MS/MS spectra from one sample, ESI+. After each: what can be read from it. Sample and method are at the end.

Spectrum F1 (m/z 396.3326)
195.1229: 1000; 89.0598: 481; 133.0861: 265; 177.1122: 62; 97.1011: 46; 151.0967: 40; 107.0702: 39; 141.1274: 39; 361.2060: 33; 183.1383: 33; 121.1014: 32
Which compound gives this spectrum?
Ion C20H46NO6+, likely [M+NH4]+ of C20H42O6; structure open. Observed at 524 s.
Candidates for C20H42O6 [M+NH4]+, with the chance of each: OCCCCCCCCCCCCOCCOCCOCCOCCO, p=0.11 | CCCCCCCCCCCC(O)OCCOCCOCCOCCO (in silico), p=0.03 | none of these, p=0.86
Peak assignments: 89.0598 C4H9O2+ | 97.1011 C7H13+ | 133.0861 C6H13O3+ | 151.0967 C6H15O4+ | 177.1122 C8H17O4+ | 195.1229 C8H19O5+

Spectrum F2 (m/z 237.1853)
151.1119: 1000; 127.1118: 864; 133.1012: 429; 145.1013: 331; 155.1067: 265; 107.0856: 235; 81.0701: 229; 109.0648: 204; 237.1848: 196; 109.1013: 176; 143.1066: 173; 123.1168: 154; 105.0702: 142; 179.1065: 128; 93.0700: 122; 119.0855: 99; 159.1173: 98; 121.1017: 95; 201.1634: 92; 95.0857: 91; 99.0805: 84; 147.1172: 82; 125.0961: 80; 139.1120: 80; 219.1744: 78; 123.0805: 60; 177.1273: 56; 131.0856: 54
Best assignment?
Ion formula C15H25O2+; adduct and structure open. Observed at 525 s.
Peak assignments: 81.0701 C6H9+ (C9H16O2 lost) | 93.0700 C7H9+ (C8H16O2 lost) | 95.0857 C7H11+ (C8H14O2 lost) | 99.0805 C6H11O+ (C9H14O lost) | 105.0702 C8H9+ (C7H16O2 lost) | 107.0856 C8H11+ (C7H14O2 lost) | 109.0648 C7H9O+ (C8H16O lost) | 109.1013 C8H13+ (C7H12O2 lost) | 119.0855 C9H11+ (C6H14O2 lost) | 121.1017 C9H13+ (C6H12O2 lost) | 123.0805 C8H11O+ (C7H14O lost) | 123.1168 C9H15+ (C6H10O2 lost) | 125.0961 C8H13O+ (C7H12O lost) | 127.1118 C8H15O+ (C7H10O lost) | 133.1012 C10H13+ (C5H12O2 lost) | 139.1120 C9H15O+ (C6H10O lost) | 143.1066 C8H15O2+ (C7H10 lost) | 147.1172 C11H15+ (C4H10O2 lost) | 151.1119 C10H15O+ (C5H10O lost) | 155.1067 C9H15O2+ (C6H10 lost) | 159.1173 C12H15+ (C3H10O2 lost) | 177.1273 C12H17O+ (C3H8O lost) | 179.1065 C11H15O2+ (C4H10 lost) | 201.1634 C15H21+ (2 H2O lost) | 219.1744 C15H23O+ (H2O lost) | 237.1848 C15H25O2+ (precursor)

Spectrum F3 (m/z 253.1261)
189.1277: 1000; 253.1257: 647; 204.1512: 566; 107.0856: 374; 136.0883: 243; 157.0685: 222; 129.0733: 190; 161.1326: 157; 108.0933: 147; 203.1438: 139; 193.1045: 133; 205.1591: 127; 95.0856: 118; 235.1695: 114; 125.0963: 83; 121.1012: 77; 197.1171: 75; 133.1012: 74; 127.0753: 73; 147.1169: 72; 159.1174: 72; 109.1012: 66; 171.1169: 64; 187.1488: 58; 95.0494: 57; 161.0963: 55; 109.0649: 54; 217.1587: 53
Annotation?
Tentative composition C14H21O2S+. Observed at 528 s.
Peak assignments: 95.0494 C6H7O+ (C8H14OS lost) | 95.0856 C7H11+ (C7H10O2S lost) | 107.0856 C8H11+ (C6H10O2S lost) | 109.0649 C7H9O+ (C7H12OS lost) | 109.1012 C8H13+ (C6H8O2S lost) | 121.1012 C9H13+ (C5H8O2S lost) | 125.0963 C8H13O+ (C6H8OS lost) | 127.0753 C7H11O2+ (C7H10S lost) | 129.0733 C7H13S+ (C7H8O2 lost) | 133.1012 C10H13+ (C4H8O2S lost) | 136.0883 C9H12O+• | 147.1169 C11H15+ (C3H6O2S lost) | 157.0685 C8H13OS+ (C6H8O lost) | 159.1174 C12H15+ (C2H6O2S lost) | 161.0963 C11H13O+ (C3H8OS lost) | 161.1326 C12H17+ (C2H4O2S lost) | 171.1169 C13H15+ (CH6O2S lost) | 187.1488 C14H19+ (H2O2S lost) | 189.1277 C13H17O+ (CH4OS lost) | 193.1045 C12H17S+ (C2H4O2 lost) | 203.1438 C14H19O+ (H2OS lost) | 204.1512 C14H20O+• | 205.1591 C14H21O+ (OS lost) | 253.1257 C14H21O2S+ (precursor)

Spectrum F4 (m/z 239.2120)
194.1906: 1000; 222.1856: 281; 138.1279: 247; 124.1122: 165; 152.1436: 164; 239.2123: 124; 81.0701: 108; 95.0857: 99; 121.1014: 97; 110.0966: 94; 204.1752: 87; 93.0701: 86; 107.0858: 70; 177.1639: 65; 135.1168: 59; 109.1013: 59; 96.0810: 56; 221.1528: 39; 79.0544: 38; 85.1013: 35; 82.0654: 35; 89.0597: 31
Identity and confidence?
Ion formula C14H27N2O+; adduct and structure open. Observed at 530 s.
Peak assignments: 81.0701 C6H9+ (C8H18N2O lost) | 93.0701 C7H9+ (C7H18N2O lost) | 95.0857 C7H11+ (C7H16N2O lost) | 96.0810 C6H10N+ (C8H17NO lost) | 107.0858 C8H11+ (C6H16N2O lost) | 109.1013 C8H13+ (C6H14N2O lost) | 110.0966 C7H12N+ (C7H15NO lost) | 121.1014 C9H13+ (C5H14N2O lost) | 124.1122 C8H14N+ (C6H13NO lost) | 135.1168 C10H15+ (C4H12N2O lost) | 138.1279 C9H16N+ (C5H11NO lost) | 152.1436 C10H18N+ (C4H9NO lost) | 177.1639 C13H21+ (CH6N2O lost) | 194.1906 C13H24N+ (CH3NO lost) | 204.1752 C14H22N+ (H2O + NH3 lost) | 222.1856 C14H24NO+ (NH3 lost) | 239.2123 C14H27N2O+ (precursor)

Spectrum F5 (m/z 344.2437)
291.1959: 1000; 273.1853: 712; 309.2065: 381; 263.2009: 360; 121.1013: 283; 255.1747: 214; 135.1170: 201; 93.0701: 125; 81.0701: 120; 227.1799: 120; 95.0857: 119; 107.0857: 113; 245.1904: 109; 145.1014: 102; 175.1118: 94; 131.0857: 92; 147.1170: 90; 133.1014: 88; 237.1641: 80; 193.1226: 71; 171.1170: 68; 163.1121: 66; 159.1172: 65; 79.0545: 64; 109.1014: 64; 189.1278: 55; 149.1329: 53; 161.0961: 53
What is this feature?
Ion C18H34NO5+, likely [M+NH4]+ of C18H30O5; structure open. Observed at 531 s.
Peak assignments: 79.0545 C6H7+ | 81.0701 C6H9+ | 93.0701 C7H9+ | 95.0857 C7H11+ | 107.0857 C8H11+ | 109.1014 C8H13+ | 121.1013 C9H13+ | 131.0857 C10H11+ | 133.1014 C10H13+ | 135.1170 C10H15+ | 145.1014 C11H13+ (C7H21NO5 lost) | 147.1170 C11H15+ (C7H19NO5 lost) | 149.1329 C11H17+ (C7H17NO5 lost) | 159.1172 C12H15+ (C6H19NO5 lost) | 161.0961 C11H13O+ (C7H21NO4 lost) | 163.1121 C11H15O+ (C7H19NO4 lost) | 171.1170 C13H15+ (C5H19NO5 lost) | 175.1118 C12H15O+ (C6H19NO4 lost) | 189.1278 C13H17O+ (C5H17NO4 lost) | 227.1799 C17H23+ (CH11NO5 lost) | 245.1904 C17H25O+ (CH9NO4 lost) | 255.1747 C18H23O+ (H11NO4 lost) | 263.2009 C17H27O2+ (CH7NO3 lost) | 273.1853 C18H25O2+ (H9NO3 lost) | 291.1959 C18H27O3+ (2 H2O + NH3 lost) | 309.2065 C18H29O4+ (H2O + NH3 lost)

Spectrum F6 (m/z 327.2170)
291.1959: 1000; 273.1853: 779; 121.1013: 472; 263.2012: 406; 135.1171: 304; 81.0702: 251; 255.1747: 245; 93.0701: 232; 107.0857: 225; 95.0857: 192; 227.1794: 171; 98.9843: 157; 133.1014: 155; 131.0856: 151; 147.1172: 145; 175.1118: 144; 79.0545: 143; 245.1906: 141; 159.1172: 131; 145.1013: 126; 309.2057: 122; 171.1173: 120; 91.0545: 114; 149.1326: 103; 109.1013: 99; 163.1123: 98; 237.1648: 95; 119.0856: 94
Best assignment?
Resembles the [M+H]+ spectrum of Dehydrocholic acid (CC(CCC(=O)O)C1CCC2C3C(=O)CC4CC(=O)CCC4(C)C3CC(=O)C12C, m/z 403.2479); the precursor differs by -C6H4. Formula C18H30O5, [M+H]+. The formula is firmer than the structure. Observed at 532 s.
Peak assignments: 81.0702 C6H9+ | 93.0701 C7H9+ | 95.0857 C7H11+ | 107.0857 C8H11+ | 109.1013 C8H13+ | 119.0856 C9H11+ | 121.1013 C9H13+ | 131.0856 C10H11+ (C8H20O5 lost) | 133.1014 C10H13+ (C8H18O5 lost) | 135.1171 C10H15+ (C8H16O5 lost) | 145.1013 C11H13+ (C7H18O5 lost) | 147.1172 C11H15+ (C7H16O5 lost) | 159.1172 C12H15+ (C6H16O5 lost) | 163.1123 C11H15O+ (C7H16O4 lost) | 171.1173 C13H15+ (C5H16O5 lost) | 175.1118 C12H15O+ (C6H16O4 lost) | 227.1794 C17H23+ (CH8O5 lost) | 245.1906 C17H25O+ (CH6O4 lost) | 255.1747 C18H23O+ (H8O4 lost) | 263.2012 C17H27O2+ (CH2O2 + H2O lost) | 273.1853 C18H25O2+ (3 H2O lost) | 291.1959 C18H27O3+ (2 H2O lost) | 309.2057 C18H29O4+ (H2O lost)

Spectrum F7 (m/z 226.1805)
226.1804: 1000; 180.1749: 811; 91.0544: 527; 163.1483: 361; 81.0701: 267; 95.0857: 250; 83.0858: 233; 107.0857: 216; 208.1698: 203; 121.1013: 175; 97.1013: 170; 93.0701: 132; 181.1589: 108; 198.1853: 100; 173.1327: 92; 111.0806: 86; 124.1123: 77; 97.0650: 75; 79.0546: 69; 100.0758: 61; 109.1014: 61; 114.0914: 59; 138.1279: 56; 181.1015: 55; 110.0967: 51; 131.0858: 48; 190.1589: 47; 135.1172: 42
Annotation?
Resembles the [M+H-H2O]+ spectrum of Brassylic acid (O=C(O)CCCCCCCCCCCC(=O)O, m/z 227.1642); the precursor differs by +HN -O. Ion formula C13H24NO2+. Suggests O replaced by NH (such as acid to amide). The link is tentative. Observed at 535 s.
Peak assignments: 79.0546 C6H7+ (C7H17NO2 lost) | 81.0701 C6H9+ (C7H15NO2 lost) | 83.0858 C6H11+ (C7H13NO2 lost) | 91.0544 C7H7+ (C6H17NO2 lost) | 93.0701 C7H9+ (C6H15NO2 lost) | 95.0857 C7H11+ (C6H13NO2 lost) | 97.0650 C6H9O+ (C7H15NO lost) | 97.1013 C7H13+ (C6H11NO2 lost) | 100.0758 C5H10NO+ (C8H14O lost) | 107.0857 C8H11+ (C5H13NO2 lost) | 109.1014 C8H13+ (C5H11NO2 lost) | 110.0967 C7H12N+ (C6H12O2 lost) | 111.0806 C7H11O+ (C6H13NO lost) | 114.0914 C6H12NO+ (C7H12O lost) | 121.1013 C9H13+ (C4H11NO2 lost) | 124.1123 C8H14N+ (C5H10O2 lost) | 131.0858 C10H11+ (C3H13NO2 lost) | 135.1172 C10H15+ (C3H9NO2 lost) | 138.1279 C9H16N+ (C4H8O2 lost) | 163.1483 C12H19+ (CH5NO2 lost) | 173.1327 C13H17+ (2 H2O + NH3 lost) | 180.1749 C12H22N+ (CH2O2 lost) | 181.1589 C12H21O+ (CH3NO lost) | 190.1589 C13H20N+ (2 H2O lost) | 208.1698 C13H22NO+ (H2O lost) | 226.1804 C13H24NO2+ (precursor)

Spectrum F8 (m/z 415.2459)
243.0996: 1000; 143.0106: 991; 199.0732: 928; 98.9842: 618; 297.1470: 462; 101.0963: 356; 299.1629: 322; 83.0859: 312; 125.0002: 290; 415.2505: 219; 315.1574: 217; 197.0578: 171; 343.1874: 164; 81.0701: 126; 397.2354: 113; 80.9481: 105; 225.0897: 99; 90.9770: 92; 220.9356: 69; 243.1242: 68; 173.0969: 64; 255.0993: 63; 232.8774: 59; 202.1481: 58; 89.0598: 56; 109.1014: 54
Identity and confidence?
C18H39O8P, [M+H]+: C(COCCCC)OP(=O)(OCCOCCCC)OCCOCCC(C)O or an isomer (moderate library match). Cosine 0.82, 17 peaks. Observed at 536 s.
Peak assignments: 81.0701 C6H9+ | 83.0859 C6H11+ | 89.0598 C4H9O2+ | 98.9842 H4O4P+ | 101.0963 C6H13O+ | 125.0002 C2H6O4P+ | 143.0106 C2H8O5P+ | 197.0578 C6H14O5P+ | 199.0732 C6H16O5P+ | 225.0897 C8H18O5P+ (C10H22O3 lost) | 243.0996 C8H20O6P+ (C10H20O2 lost) | 255.0993 C9H20O6P+ (C9H20O2 lost) | 297.1470 C12H26O6P+ (C6H14O2 lost) | 299.1629 C12H28O6P+ (C6H12O2 lost) | 315.1574 C12H28O7P+ (C6H12O lost) | 343.1874 C14H32O7P+ (C4H8O lost) | 397.2354 C18H38O7P+ (H2O lost) | 415.2505 C18H40O8P+ (precursor)

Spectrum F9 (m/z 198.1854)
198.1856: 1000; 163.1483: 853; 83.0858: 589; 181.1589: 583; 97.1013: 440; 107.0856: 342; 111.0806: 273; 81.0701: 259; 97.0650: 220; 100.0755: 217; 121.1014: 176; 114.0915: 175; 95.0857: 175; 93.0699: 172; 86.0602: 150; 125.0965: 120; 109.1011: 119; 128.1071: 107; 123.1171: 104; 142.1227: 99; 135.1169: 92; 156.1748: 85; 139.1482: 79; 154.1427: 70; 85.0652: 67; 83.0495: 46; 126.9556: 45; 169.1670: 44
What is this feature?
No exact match. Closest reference: 3-hydroxylauric acid, CCCCCCCCCC(O)CC(=O)O ([M+H-H2O]+ 199.1693), shifted by -0.9840 (+HN -O). Ion formula C12H24NO+. Most simply O replaced by NH (such as acid to amide), position undetermined. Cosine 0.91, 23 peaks. Observed at 536 s.
Peak assignments: 81.0701 C6H9+ (C6H15NO lost) | 83.0495 C5H7O+ (C7H17N lost) | 83.0858 C6H11+ (C6H13NO lost) | 85.0652 C5H9O+ (C7H15N lost) | 86.0602 C4H8NO+ (C8H16 lost) | 93.0699 C7H9+ (C5H15NO lost) | 95.0857 C7H11+ (C5H13NO lost) | 97.0650 C6H9O+ (C6H15N lost) | 97.1013 C7H13+ (C5H11NO lost) | 100.0755 C5H10NO+ (C7H14 lost) | 107.0856 C8H11+ (C4H13NO lost) | 109.1011 C8H13+ (C4H11NO lost) | 111.0806 C7H11O+ (C5H13N lost) | 114.0915 C6H12NO+ (C6H12 lost) | 121.1014 C9H13+ (C3H11NO lost) | 123.1171 C9H15+ (C3H9NO lost) | 125.0965 C8H13O+ (C4H11N lost) | 128.1071 C7H14NO+ (C5H10 lost) | 135.1169 C10H15+ (C2H9NO lost) | 139.1482 C10H19+ (C2H5NO lost) | 142.1227 C8H16NO+ (C4H8 lost) | 163.1483 C12H19+ (H2O + NH3 lost) | 181.1589 C12H21O+ (NH3 lost) | 198.1856 C12H24NO+ (precursor)

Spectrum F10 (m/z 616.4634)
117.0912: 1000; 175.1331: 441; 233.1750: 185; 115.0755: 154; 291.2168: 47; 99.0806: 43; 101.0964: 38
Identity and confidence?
PPG (10), CC(O)COC(C)COC(C)COC(C)COC(C)COC(C)COC(C)COC(C)COC(C)COC(C)CO or a close isomer (C30H62O11, [M+NH4]+). Class: Organooxygen compounds. Observed at 538 s.
Candidates for C30H62O11 [M+NH4]+, with the chance of each: PPG (10), CC(O)COC(C)COC(C)COC(C)COC(C)COC(C)COC(C)COC(C)COC(C)COC(C)CO, p=0.48 | CC(O)COC(C)COC(C)COC(C)COC(C)COCC(C)OCC(C)OCC(C)OCC(C)OCC(C)O, p=0.10 | none of these, p=0.42
Peak assignments: 99.0806 C6H11O+ | 115.0755 C6H11O2+ | 117.0912 C6H13O2+ | 175.1331 C9H19O3+ | 233.1750 C12H25O4+ | 291.2168 C15H31O5+

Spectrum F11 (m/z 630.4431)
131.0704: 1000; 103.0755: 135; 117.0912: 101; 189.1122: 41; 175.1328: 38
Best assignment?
Ion C30H64NO12+, likely [M+NH4]+ of C30H60O12; structure open. Observed at 540 s.
Candidates for C30H60O12 [M+NH4]+, with the chance of each: CC(O)COC(C)COC(C)COC(C)COC(C)COC(C)COC(C)COC(C)COC(C)COC(C)C(=O)O (in silico), p=0.09 | CC(O)COC(C)COC(C)COC(C)COC(C)COC(C)COC(C)COC(C)COC(C)COCCC(=O)O, p=0.06 | none of these, p=0.85
Peak assignments: 103.0755 C5H11O2+ | 117.0912 C6H13O2+ | 131.0704 C6H11O3+ | 189.1122 C9H17O4+

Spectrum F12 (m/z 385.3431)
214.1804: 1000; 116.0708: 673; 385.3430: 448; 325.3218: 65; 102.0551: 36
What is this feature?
Ion C22H45N2O3+, likely [M+H]+ of C22H44N2O3; structure open. Class: Organonitrogen compounds. Observed at 541 s.
Peak assignments: 116.0708 C5H10NO2+ | 214.1804 C12H24NO2+ (C10H21NO lost) | 325.3218 C20H41N2O+ (C2H4O2 lost) | 385.3430 C22H45N2O3+ (precursor)

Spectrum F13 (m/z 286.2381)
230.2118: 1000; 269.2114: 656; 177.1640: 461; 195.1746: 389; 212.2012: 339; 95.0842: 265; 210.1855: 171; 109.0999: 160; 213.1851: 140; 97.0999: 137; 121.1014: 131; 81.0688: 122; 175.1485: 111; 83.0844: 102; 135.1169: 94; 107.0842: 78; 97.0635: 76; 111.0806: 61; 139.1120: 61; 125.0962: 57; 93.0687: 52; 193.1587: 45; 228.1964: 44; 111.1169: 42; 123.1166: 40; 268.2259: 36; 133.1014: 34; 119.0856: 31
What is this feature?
Ion C16H32NO3+, likely [M+H]+ of C16H31NO3; structure open. Observed at 545 s.
Peak assignments: 111.0806 C7H11O+ (C9H21NO2 lost) | 111.1169 C8H15+ (C8H17NO3 lost) | 121.1014 C9H13+ (C7H19NO3 lost) | 125.0962 C8H13O+ (C8H19NO2 lost) | 135.1169 C10H15+ (C6H17NO3 lost) | 139.1120 C9H15O+ (C7H17NO2 lost) | 175.1485 C13H19+ (C3H13NO3 lost) | 177.1640 C13H21+ (C3H11NO3 lost) | 193.1587 C13H21O+ (C3H11NO2 lost) | 195.1746 C13H23O+ (C3H9NO2 lost) | 210.1855 C13H24NO+ (C3H8O2 lost) | 212.2012 C13H26NO+ (C3H6O2 lost) | 213.1851 C13H25O2+ (C3H7NO lost) | 228.1964 C13H26NO2+ (C3H6O lost) | 230.2118 C13H28NO2+ (C3H4O lost) | 269.2114 C16H29O3+ (NH3 lost)

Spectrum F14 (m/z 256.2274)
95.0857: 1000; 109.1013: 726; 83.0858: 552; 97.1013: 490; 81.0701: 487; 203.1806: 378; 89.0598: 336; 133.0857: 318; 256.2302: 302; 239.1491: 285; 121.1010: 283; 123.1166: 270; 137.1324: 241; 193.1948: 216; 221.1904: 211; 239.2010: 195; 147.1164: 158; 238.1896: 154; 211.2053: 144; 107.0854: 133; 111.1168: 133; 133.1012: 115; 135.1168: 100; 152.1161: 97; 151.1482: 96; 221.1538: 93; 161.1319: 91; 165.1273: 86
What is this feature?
Ion formula C15H30NO2+; adduct and structure open. Observed at 545 s.
Peak assignments: 81.0701 C6H9+ (C9H21NO2 lost) | 83.0858 C6H11+ (C9H19NO2 lost) | 95.0857 C7H11+ (C8H19NO2 lost) | 97.1013 C7H13+ (C8H17NO2 lost) | 107.0854 C8H11+ (C7H19NO2 lost) | 109.1013 C8H13+ (C7H17NO2 lost) | 111.1168 C8H15+ (C7H15NO2 lost) | 121.1010 C9H13+ (C6H17NO2 lost) | 123.1166 C9H15+ (C6H15NO2 lost) | 133.1012 C10H13+ (C5H17NO2 lost) | 135.1168 C10H15+ (C5H15NO2 lost) | 137.1324 C10H17+ (C5H13NO2 lost) | 151.1482 C11H19+ (C4H11NO2 lost) | 161.1319 C12H17+ (C3H13NO2 lost) | 193.1948 C14H25+ (CH5NO2 lost) | 203.1806 C15H23+ (2 H2O + NH3 lost) | 211.2053 C14H27O+ (CH3NO lost) | 221.1904 C15H25O+ (H2O + NH3 lost) | 239.2010 C15H27O2+ (NH3 lost) | 256.2302 C15H30NO2+ (precursor)

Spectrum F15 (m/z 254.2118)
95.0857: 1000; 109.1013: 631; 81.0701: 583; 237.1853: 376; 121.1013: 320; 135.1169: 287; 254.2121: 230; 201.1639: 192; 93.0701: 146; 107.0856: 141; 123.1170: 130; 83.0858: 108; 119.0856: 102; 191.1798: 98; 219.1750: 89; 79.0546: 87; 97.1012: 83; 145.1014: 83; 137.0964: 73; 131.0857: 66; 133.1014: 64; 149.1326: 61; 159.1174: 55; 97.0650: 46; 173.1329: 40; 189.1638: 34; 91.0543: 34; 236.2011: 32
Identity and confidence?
Ion formula C15H28NO2+; adduct and structure open. Observed at 548 s.
Peak assignments: 79.0546 C6H7+ (C9H21NO2 lost) | 81.0701 C6H9+ (C9H19NO2 lost) | 83.0858 C6H11+ (C9H17NO2 lost) | 93.0701 C7H9+ (C8H19NO2 lost) | 95.0857 C7H11+ (C8H17NO2 lost) | 97.0650 C6H9O+ (C9H19NO lost) | 97.1012 C7H13+ (C8H15NO2 lost) | 107.0856 C8H11+ (C7H17NO2 lost) | 109.1013 C8H13+ (C7H15NO2 lost) | 119.0856 C9H11+ (C6H17NO2 lost) | 121.1013 C9H13+ (C6H15NO2 lost) | 123.1170 C9H15+ (C6H13NO2 lost) | 131.0857 C10H11+ (C5H17NO2 lost) | 133.1014 C10H13+ (C5H15NO2 lost) | 135.1169 C10H15+ (C5H13NO2 lost) | 137.0964 C9H13O+ (C6H15NO lost) | 149.1326 C11H17+ (C4H11NO2 lost) | 159.1174 C12H15+ (C3H13NO2 lost) | 191.1798 C14H23+ (CH5NO2 lost) | 201.1639 C15H21+ (2 H2O + NH3 lost) | 219.1750 C15H23O+ (H2O + NH3 lost) | 237.1853 C15H25O2+ (NH3 lost) | 254.2121 C15H28NO2+ (precursor)

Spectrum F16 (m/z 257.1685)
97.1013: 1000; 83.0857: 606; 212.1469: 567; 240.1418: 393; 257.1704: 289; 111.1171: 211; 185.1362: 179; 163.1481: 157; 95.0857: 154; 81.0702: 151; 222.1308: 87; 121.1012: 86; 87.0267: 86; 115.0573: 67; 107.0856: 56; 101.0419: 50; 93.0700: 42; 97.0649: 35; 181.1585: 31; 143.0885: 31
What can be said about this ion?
Ion formula C13H25N2OS+; adduct and structure open. Observed at 549 s.
Peak assignments: 81.0702 C6H9+ (C7H16N2OS lost) | 83.0857 C6H11+ (C7H14N2OS lost) | 87.0267 C4H7S+ (C9H18N2O lost) | 93.0700 C7H9+ (C6H16N2OS lost) | 95.0857 C7H11+ (C6H14N2OS lost) | 97.1013 C7H13+ (C6H12N2OS lost) | 101.0419 C5H9S+ (C8H16N2O lost) | 107.0856 C8H11+ (C5H14N2OS lost) | 111.1171 C8H15+ (C5H10N2OS lost) | 115.0573 C6H11S+ (C7H14N2O lost) | 121.1012 C9H13+ (C4H12N2OS lost) | 163.1481 C12H19+ (CH6N2OS lost) | 185.1362 C11H21S+ (C2H4N2O lost) | 212.1469 C12H22NS+ (CH3NO lost) | 222.1308 C13H20NS+ (H2O + NH3 lost) | 240.1418 C13H22NOS+ (NH3 lost) | 257.1704 C13H25N2OS+ (precursor)

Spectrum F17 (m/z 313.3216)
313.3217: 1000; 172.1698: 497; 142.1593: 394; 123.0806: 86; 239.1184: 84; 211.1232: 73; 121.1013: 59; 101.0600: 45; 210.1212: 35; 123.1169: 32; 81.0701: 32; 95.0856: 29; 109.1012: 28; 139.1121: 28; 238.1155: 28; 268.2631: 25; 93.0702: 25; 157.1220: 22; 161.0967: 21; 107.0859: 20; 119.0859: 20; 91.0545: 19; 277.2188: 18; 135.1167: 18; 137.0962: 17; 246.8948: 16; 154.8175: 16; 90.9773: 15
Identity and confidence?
Ion C19H41N2O+, likely [M+H]+ of C19H40N2O; structure open. Observed at 550 s.
Peak assignments: 81.0701 C6H9+ | 93.0702 C7H9+ | 95.0856 C7H11+ | 107.0859 C8H11+ | 109.1012 C8H13+ | 121.1013 C9H13+ (C10H28N2O lost) | 123.0806 C8H11O+ (C11H30N2 lost) | 123.1169 C9H15+ (C10H26N2O lost) | 139.1121 C9H15O+ (C10H26N2 lost) | 142.1593 C9H20N+ (C10H21NO lost) | 172.1698 C10H22NO+ (C9H19N lost) | 268.2631 C17H34NO+ (C2H7N lost) | 313.3217 C19H41N2O+ (precursor)

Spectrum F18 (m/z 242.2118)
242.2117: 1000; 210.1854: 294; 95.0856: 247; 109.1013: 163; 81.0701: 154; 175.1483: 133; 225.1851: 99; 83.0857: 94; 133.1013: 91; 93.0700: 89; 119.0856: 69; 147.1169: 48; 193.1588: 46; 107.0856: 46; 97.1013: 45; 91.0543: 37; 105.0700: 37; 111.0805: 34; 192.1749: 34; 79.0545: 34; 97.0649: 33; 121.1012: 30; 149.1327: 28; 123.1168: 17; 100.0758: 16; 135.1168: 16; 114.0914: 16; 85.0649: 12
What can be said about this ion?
Ion formula C14H28NO2+; adduct and structure open. Observed at 551 s.
Peak assignments: 79.0545 C6H7+ (C8H21NO2 lost) | 81.0701 C6H9+ (C8H19NO2 lost) | 83.0857 C6H11+ (C8H17NO2 lost) | 85.0649 C5H9O+ (C9H19NO lost) | 91.0543 C7H7+ (C7H21NO2 lost) | 93.0700 C7H9+ (C7H19NO2 lost) | 95.0856 C7H11+ (C7H17NO2 lost) | 97.0649 C6H9O+ (C8H19NO lost) | 97.1013 C7H13+ (C7H15NO2 lost) | 100.0758 C5H10NO+ (C9H18O lost) | 105.0700 C8H9+ (C6H19NO2 lost) | 107.0856 C8H11+ (C6H17NO2 lost) | 109.1013 C8H13+ (C6H15NO2 lost) | 111.0805 C7H11O+ (C7H17NO lost) | 114.0914 C6H12NO+ (C8H16O lost) | 119.0856 C9H11+ (C5H17NO2 lost) | 121.1012 C9H13+ (C5H15NO2 lost) | 123.1168 C9H15+ (C5H13NO2 lost) | 133.1013 C10H13+ (C4H15NO2 lost) | 147.1169 C11H15+ (C3H13NO2 lost) | 149.1327 C11H17+ (C3H11NO2 lost) | 175.1483 C13H19+ (CH9NO2 lost) | 192.1749 C13H22N+ (CH6O2 lost) | 193.1588 C13H21O+ (CH7NO lost) | 210.1854 C13H24NO+ (CH4O lost) | 225.1851 C14H25O2+ (NH3 lost) | 242.2117 C14H28NO2+ (precursor)

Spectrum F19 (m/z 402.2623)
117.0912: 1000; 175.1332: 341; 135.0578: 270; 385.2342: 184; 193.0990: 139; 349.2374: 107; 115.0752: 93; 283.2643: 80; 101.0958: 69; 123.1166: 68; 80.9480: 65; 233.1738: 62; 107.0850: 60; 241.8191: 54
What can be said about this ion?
Ion formula C22H37NNaO4+; adduct and structure open. Another ion of the same compound would help confirm this. Observed at 551 s.
Peak assignments: 101.0958 C6H13O+ | 107.0850 C8H11+ | 115.0752 C6H11O2+ | 117.0912 C6H13O2+ | 123.1166 C9H15+ | 175.1332 C9H19O3+ | 283.2643 C18H35O2+ (C4H2NNaO2 lost) | 349.2374 C21H33O4+ (CH4NNa lost) | 385.2342 C22H34NaO4+ (NH3 lost)

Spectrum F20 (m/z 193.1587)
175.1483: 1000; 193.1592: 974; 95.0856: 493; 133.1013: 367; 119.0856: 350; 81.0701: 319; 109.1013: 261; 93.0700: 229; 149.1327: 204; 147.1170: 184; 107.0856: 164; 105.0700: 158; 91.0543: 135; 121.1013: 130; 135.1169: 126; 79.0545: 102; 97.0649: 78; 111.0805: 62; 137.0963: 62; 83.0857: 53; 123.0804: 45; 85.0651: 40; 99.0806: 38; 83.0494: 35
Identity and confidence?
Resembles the [M+H-H2O]+ spectrum of FA 14:1 (m/z 209.1900); the precursor differs by -CH4. Ion formula C13H21O+. The scaffold is a hypothesis. Observed at 551 s.
Peak assignments: 79.0545 C6H7+ (C7H14O lost) | 81.0701 C6H9+ (C7H12O lost) | 83.0494 C5H7O+ (C8H14 lost) | 83.0857 C6H11+ (C7H10O lost) | 85.0651 C5H9O+ (C8H12 lost) | 91.0543 C7H7+ (C6H14O lost) | 93.0700 C7H9+ (C6H12O lost) | 95.0856 C7H11+ (C6H10O lost) | 97.0649 C6H9O+ (C7H12 lost) | 99.0806 C6H11O+ (C7H10 lost) | 105.0700 C8H9+ (C5H12O lost) | 107.0856 C8H11+ (C5H10O lost) | 109.1013 C8H13+ (C5H8O lost) | 111.0805 C7H11O+ (C6H10 lost) | 119.0856 C9H11+ (C4H10O lost) | 121.1013 C9H13+ (C4H8O lost) | 123.0804 C8H11O+ (C5H10 lost) | 133.1013 C10H13+ (C3H8O lost) | 135.1169 C10H15+ (C3H6O lost) | 137.0963 C9H13O+ (C4H8 lost) | 147.1170 C11H15+ (C2H6O lost) | 149.1327 C11H17+ (C2H4O lost) | 175.1483 C13H19+ (H2O lost) | 193.1592 C13H21O+ (precursor)

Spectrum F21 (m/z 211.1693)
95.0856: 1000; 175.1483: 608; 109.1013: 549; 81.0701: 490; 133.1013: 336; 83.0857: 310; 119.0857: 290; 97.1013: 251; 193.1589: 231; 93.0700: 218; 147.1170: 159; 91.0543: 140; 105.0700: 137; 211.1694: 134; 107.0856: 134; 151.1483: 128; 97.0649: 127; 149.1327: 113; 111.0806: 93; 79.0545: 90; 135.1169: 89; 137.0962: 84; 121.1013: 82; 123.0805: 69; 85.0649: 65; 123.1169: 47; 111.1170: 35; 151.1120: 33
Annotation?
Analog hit: 3-hydroxylauric acid | CCCCCCCCCC(O)CC(=O)O | [M+H-H2O]+ | delta +12.0000 | +C. That gives C13H23O2+. The scaffold is a hypothesis. Observed at 552 s.
Peak assignments: 79.0545 C6H7+ (C7H16O2 lost) | 81.0701 C6H9+ (C7H14O2 lost) | 83.0857 C6H11+ (C7H12O2 lost) | 85.0649 C5H9O+ (C8H14O lost) | 91.0543 C7H7+ (C6H16O2 lost) | 93.0700 C7H9+ (C6H14O2 lost) | 95.0856 C7H11+ (C6H12O2 lost) | 97.0649 C6H9O+ (C7H14O lost) | 97.1013 C7H13+ (C6H10O2 lost) | 105.0700 C8H9+ (C5H14O2 lost) | 107.0856 C8H11+ (C5H12O2 lost) | 109.1013 C8H13+ (C5H10O2 lost) | 111.0806 C7H11O+ (C6H12O lost) | 111.1170 C8H15+ (C5H8O2 lost) | 121.1013 C9H13+ (C4H10O2 lost) | 123.0805 C8H11O+ (C5H12O lost) | 123.1169 C9H15+ (C4H8O2 lost) | 133.1013 C10H13+ (C3H10O2 lost) | 135.1169 C10H15+ (C3H8O2 lost) | 137.0962 C9H13O+ (C4H10O lost) | 147.1170 C11H15+ (C2H8O2 lost) | 149.1327 C11H17+ (C2H6O2 lost) | 151.1120 C10H15O+ (C3H8O lost) | 151.1483 C11H19+ (C2H4O2 lost) | 175.1483 C13H19+ (2 H2O lost) | 193.1589 C13H21O+ (H2O lost) | 211.1694 C13H23O2+ (precursor)

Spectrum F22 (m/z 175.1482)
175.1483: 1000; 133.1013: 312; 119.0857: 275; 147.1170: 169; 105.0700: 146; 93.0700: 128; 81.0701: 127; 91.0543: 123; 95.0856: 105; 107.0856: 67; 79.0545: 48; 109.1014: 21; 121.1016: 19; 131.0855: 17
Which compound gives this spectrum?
Ion formula C13H19+; adduct and structure open. Observed at 552 s.
Peak assignments: 79.0545 C6H7+ (C7H12 lost) | 81.0701 C6H9+ (C7H10 lost) | 91.0543 C7H7+ (C6H12 lost) | 93.0700 C7H9+ (C6H10 lost) | 95.0856 C7H11+ (C6H8 lost) | 105.0700 C8H9+ (C5H10 lost) | 107.0856 C8H11+ (C5H8 lost) | 109.1014 C8H13+ (C5H6 lost) | 119.0857 C9H11+ (C4H8 lost) | 121.1016 C9H13+ (C4H6 lost) | 131.0855 C10H11+ (C3H8 lost) | 133.1013 C10H13+ (C3H6 lost) | 147.1170 C11H15+ (C2H4 lost) | 175.1483 C13H19+ (precursor)

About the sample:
Source given for the study: Ocean Environmental Samples
Acquired on: Q Exactive
Sample: method: Q Exactive
Project: 220420 EcoHABMBARI0421 EnvMetabOrbi
